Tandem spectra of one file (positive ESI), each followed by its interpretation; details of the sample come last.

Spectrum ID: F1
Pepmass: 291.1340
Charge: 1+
110.0600  4 <C6H8NO+>
120.0444  1 <C7H6NO+>
122.0600  1 <C7H8NO+>
136.0757  4 <C8H10NO+>
137.0597  1 <C8H9O2+>
164.0706  9 <C9H10NO2+>
182.0811  6 <C9H12NO3+>
214.0866  2 <C13H12NO2+ (C2H7NO2 lost)>
218.1046  2
228.1020  4 <C14H14NO2+ (CH5NO2 lost)>
229.1335  2 <C14H17N2O+ (CH2O3 lost)>
245.1286  2 <C14H17N2O2+ (CH2O2 lost)>
256.0967  2 <C15H14NO3+ (H2O + NH3 lost)>
259.1079  1 <C14H15N2O3+ (CH4O lost)>
273.0894  1
273.1233  18 <C15H17N2O3+ (H2O lost)>
274.1073  21 <C15H16NO4+ (NH3 lost)>
291.1341  100 <C15H19N2O4+ precursor>
Result: Ion formula C15H19N2O4+; adduct and structure open. (p = 0.99). Observed at 184 s.

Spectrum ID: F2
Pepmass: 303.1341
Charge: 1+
89.0599  1
90.0632  1
131.0814  1 <C5H11N2O2+>
180.1017  1 <C10H14NO2+>
183.0880  2 <C9H13NO3+•>
186.1148  1 <C12H14N2+•>
241.0975  1 <C14H13N2O2+ (C2H6O2 lost)>
241.1328  1 <C15H17N2O+ (CH2O3 lost)>
243.1156  1
257.0930  1 <C14H13N2O3+ (C2H6O lost)>
257.1292  2 <C15H17N2O2+ (CH2O2 lost)>
259.1106  1
259.1454  3
262.1191  1 <C15H18O4+•>
285.0881  3
285.1241  7 <C16H17N2O3+ (H2O lost)>
286.1830  2
303.1354  100 <C16H19N2O4+ precursor>
Result: Ion formula C16H19N2O4+; adduct and structure open. (p = 0.95). Observed at 177 s.

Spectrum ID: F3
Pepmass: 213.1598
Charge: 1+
87.0553  7 <C3H7N2O+>
93.0699  5 <C7H9+>
95.0855  3 <C7H11+>
107.0855  7 <C8H11+>
109.1012  13 <C8H13+>
127.1117  2
135.1168  74 <C10H15+ (CH6N2O2 lost)>
151.0728  8
153.1273  13 <C10H17O+ (CH4N2O lost)>
167.0704  2
167.1541  2
185.0709  12
195.0992  2
195.1492  27 <C11H19N2O+ (H2O lost)>
196.1332  4 <C11H18NO2+ (NH3 lost)>
213.1596  100 <C11H21N2O2+ precursor>
Result: Ion formula C11H21N2O2+; adduct and structure open. (p = 0.99). Observed at 184 s.

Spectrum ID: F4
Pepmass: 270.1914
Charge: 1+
89.0598  63 <C4H9O2+>
103.0754  100 <C5H11O2+ (*CCOCCOC)>
133.0860  43 <C6H13O3+>
136.0759  2
147.1016  30 <C7H15O3+ (*CCOCCOCCOC)>
165.1125  3
177.1122  8 <C8H17O4+ (C3H11NO2 lost)>
205.0710  5
209.1383  4 <C9H21O5+ (C2H7NO lost)>
224.1628  2
252.1338  2
253.1647  65 <C11H25O6+ (NH3 lost)>
255.0889  3
Result: Best structure, with high confidence: 2,5,8,11,14-Pentaoxahexadecan-16-ol, COCCOCCOCCOCCOCCO (C11H24O6, [M+NH4]+). Likely class: Organooxygen compounds. (p = 0.95). Observed at 198 s.
Ranked candidates for C11H24O6 [M+NH4]+: 0.95 2,5,8,11,14-Pentaoxahexadecan-16-ol, COCCOCCOCCOCCOCCO; 0.05 something else

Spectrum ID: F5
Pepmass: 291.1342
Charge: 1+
80.0497  4 <C5H6N+>
97.0648  2 <C6H9O+>
114.0551  3 <C5H8NO2+>
116.0707  5 <C5H10NO2+>
139.0863  1 <C7H11N2O+>
229.1338  2 <C14H17N2O+ (CH2O3 lost)>
231.1157  2
245.0939  3
245.1301  4
246.1140  1
247.1437  4 <C14H19N2O2+ (CO2 lost)>
259.1080  2 <C14H15N2O3+ (CH4O lost)>
273.0874  4
273.1239  14 <C15H17N2O3+ (H2O lost)>
273.1607  3
274.1098  2
274.1418  2
291.1353  100 <C15H19N2O4+ precursor>
Result: Ion formula C15H19N2O4+; adduct and structure open. (p = 0.99). Observed at 206 s.

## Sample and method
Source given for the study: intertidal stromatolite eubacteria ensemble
MS platform: Q Exactive
Preparation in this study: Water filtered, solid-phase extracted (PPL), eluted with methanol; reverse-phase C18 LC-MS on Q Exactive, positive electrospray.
Material: pool water (dissolved organic matter)
Method: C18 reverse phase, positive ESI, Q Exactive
Extract: methanol (100%)
Setting: stromatolite barrage pool
Site: S1
Title: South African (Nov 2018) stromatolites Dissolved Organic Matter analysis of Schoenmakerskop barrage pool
